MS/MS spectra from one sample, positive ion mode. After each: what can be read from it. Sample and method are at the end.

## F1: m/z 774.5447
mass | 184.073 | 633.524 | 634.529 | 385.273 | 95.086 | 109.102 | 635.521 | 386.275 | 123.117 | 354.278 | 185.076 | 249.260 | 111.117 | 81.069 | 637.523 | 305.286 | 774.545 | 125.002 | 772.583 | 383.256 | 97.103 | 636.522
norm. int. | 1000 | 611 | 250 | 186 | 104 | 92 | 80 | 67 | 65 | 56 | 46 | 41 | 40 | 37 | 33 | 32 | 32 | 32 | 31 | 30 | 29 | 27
annotation | - | C43H69O3+ | - | - | C7H11+ | C8H13+ | - | - | C9H15+ | C17H41NO4P+ | - | - | C8H15+ | - | - | - | precursor | - | - | - | - | -
-> The ion is best explained as C45H77NO7P+. Eluted at 11.1 min.

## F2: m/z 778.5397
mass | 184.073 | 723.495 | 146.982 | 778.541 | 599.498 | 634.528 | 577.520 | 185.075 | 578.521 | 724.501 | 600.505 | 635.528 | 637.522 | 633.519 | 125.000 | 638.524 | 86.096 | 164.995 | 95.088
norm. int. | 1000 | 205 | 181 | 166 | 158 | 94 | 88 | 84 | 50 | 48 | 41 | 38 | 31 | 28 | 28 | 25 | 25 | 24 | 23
annotation | - | C41H72O8P+ | - | precursor | - | - | C37H69O4+ | - | - | - | - | - | - | - | - | - | - | - | -
-> C44H77NO8P+; most likely C44H76NO8P as [M+H]+. No structure assigned. Likely class: Glycerophospholipids. Eluted at 11.2 min.

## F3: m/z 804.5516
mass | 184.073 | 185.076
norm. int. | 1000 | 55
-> PC 38:7, C46H78NO8P, [M+H]+; phosphatidylcholine by its class-specific fragments. Eluted at 11.6 min.

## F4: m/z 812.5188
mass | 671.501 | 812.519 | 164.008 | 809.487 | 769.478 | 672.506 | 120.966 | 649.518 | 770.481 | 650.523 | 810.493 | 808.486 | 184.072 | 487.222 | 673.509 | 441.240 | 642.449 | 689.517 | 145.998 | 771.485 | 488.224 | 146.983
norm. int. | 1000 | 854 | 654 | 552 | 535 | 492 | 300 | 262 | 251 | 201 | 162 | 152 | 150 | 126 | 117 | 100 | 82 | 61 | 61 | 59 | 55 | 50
annotation | C43H68NaO4+ | precursor | C2H8NNaO4P+ | - | C43H71NaO8P+ | - | - | - | - | C41H71NaO4+• | - | - | - | C25H37NaO6P+ | - | - | - | - | C2H6NNaO3P+ | - | - | -
-> The ion is C45H76NNaO8P+. Likely class: Glycerophospholipids. Eluted at 11.9 min.

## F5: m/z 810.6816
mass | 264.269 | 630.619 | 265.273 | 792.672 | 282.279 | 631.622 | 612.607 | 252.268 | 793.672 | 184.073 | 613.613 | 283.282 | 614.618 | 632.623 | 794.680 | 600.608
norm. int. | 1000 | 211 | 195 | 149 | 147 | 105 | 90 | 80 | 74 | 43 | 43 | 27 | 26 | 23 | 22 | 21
annotation | C18H34N+ | C42H80NO2+ | - | C48H90NO7+ | C18H36NO+ | - | C42H78NO+ | C17H34N+ | - | - | - | - | - | - | - | -
-> [M+H]+ of HexCer 18:1;O2/24:1, C48H91NO8 (rule-based lipid annotation). Double-bond positions are not determined. Eluted at 12.4 min.

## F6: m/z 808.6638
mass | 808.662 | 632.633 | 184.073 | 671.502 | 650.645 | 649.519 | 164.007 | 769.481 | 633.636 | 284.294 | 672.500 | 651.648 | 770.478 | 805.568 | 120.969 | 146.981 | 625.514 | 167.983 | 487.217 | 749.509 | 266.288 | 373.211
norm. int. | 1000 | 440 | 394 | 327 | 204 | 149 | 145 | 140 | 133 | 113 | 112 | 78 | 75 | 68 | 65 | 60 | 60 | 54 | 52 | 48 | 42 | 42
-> No annotation. Eluted at 12.9 min.

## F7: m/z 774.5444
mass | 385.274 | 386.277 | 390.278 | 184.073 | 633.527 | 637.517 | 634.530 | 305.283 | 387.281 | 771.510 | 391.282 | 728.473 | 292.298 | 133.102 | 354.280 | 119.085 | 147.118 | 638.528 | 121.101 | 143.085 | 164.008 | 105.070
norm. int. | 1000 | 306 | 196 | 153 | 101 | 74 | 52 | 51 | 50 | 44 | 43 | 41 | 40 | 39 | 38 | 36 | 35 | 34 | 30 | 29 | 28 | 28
annotation | C25H37O3+ | - | C20H41NO4P+ | - | C43H69O3+ | - | - | C21H37O+ | - | - | - | - | - | - | - | - | - | - | - | - | - | -
-> The ion is C45H77NO7P+. Likely class: Glycerophospholipids. Eluted at 13.2 min.

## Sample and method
Source given for the study: food metagenome
Mass spectrometer: maXis
Preparation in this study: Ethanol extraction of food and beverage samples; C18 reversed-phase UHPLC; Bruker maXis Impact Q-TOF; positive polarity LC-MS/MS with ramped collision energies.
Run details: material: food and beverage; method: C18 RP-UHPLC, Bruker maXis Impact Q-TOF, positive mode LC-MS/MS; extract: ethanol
Project: Global Foodomics dataset 3500
MassIVE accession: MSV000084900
